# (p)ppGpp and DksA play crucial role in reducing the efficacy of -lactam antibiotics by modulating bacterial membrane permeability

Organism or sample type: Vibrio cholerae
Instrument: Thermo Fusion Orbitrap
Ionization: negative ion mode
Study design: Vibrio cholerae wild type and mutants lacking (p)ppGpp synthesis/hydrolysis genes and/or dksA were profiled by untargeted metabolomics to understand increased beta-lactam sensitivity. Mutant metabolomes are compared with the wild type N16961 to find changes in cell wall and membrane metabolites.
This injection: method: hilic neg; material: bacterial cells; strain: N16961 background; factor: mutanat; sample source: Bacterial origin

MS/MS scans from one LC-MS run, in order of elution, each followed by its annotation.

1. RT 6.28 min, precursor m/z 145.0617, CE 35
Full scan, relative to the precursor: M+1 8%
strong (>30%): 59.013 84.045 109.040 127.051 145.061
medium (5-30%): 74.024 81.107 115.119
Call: Ion C5H9N2O3-, likely [M-H]- of C5H10N2O3; structure open.
Assigned peaks: 59.013 C2H3O2- (C3H6N2O lost); 74.024 C2H4NO2- (C3H5NO lost); 84.045 C4H6NO- (CH3NO2 lost); 109.040 C5H5N2O- (2 H2O lost); 127.051 C5H7N2O2- (H2O lost); 145.061 C5H9N2O3- (precursor)
Chance of each structure for C5H10N2O3 [M-H]-: Glutamine, NC(=O)CCC(N)C(=O)O (0.28); something else (0.72)

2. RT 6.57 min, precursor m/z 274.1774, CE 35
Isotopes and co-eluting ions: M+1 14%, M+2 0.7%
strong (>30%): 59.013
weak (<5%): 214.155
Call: The ion is C12H24N3O4-.
Assigned peaks: 59.013 C2H3O2-

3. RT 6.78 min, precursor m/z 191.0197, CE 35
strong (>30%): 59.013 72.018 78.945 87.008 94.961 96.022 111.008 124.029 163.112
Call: The ion is C6H7O7-.
Assigned peaks: 59.013 C2H3O2- (C4H4O5 lost); 87.008 C3H3O3- (C3H4O4 lost); 111.008 C5H3O3- (CH4O4 lost)
Chance of each structure for C6H8O7 [M-H]-: Citric acid, O=C(O)CC(O)(CC(=O)O)C(=O)O (0.45); Glucaro-1,4-lactone, O=C1OC(C(O)C(=O)O)C(O)C1O (0.14); 4,5,6-trihydroxy-3-oxooxane-2-carboxylic acid, O=C(O)C1OC(O)C(O)C(O)C1=O (0.06); something else (0.35)

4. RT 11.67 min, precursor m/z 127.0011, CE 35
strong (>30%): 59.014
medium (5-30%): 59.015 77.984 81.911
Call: The ion is C3H4NaO4-. This ion alone may not settle the call.
Assigned peaks: 59.014 C2H3O2- (CHNaO2 lost)

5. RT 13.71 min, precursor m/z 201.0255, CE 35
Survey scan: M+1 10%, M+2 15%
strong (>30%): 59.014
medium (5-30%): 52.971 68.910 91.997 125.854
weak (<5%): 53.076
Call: Unknown.

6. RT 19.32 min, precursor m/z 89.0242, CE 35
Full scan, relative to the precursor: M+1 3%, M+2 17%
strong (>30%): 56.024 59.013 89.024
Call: The ion is C3H5O3-. May be an in-source fragment.
Assigned peaks: 59.013 C2H3O2- (CH2O lost); 89.024 C3H5O3- (precursor)

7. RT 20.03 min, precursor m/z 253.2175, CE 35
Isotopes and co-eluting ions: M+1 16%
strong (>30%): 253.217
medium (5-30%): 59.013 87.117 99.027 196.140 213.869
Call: The ion is C16H29O2-.
Assigned peaks: 59.013 C2H3O2- (C14H26 lost); 87.117 C6H15- (C10H14O2 lost); 253.217 C16H29O2- (precursor)
Chance of each structure for C16H30O2 [M-H]-: 11Z-Tetradecenyl acetate, CCC=CCCCCCCCCCCOC(C)=O (0.25); something else (0.75)

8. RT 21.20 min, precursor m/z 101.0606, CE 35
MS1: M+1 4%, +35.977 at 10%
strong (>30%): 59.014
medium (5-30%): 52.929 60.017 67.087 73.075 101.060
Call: The ion is C5H9O2-.
Assigned peaks: 59.014 C2H3O2- (C3H6 lost); 101.060 C5H9O2- (precursor)
Chance of each structure for C5H10O2 [M-H]-: Propyl acetate, CCCOC(C)=O (0.10); Isopropyl acetate, CC(=O)OC(C)C (0.10); Methyl butyrate, CCCC(=O)OC (0.05); something else (0.75)
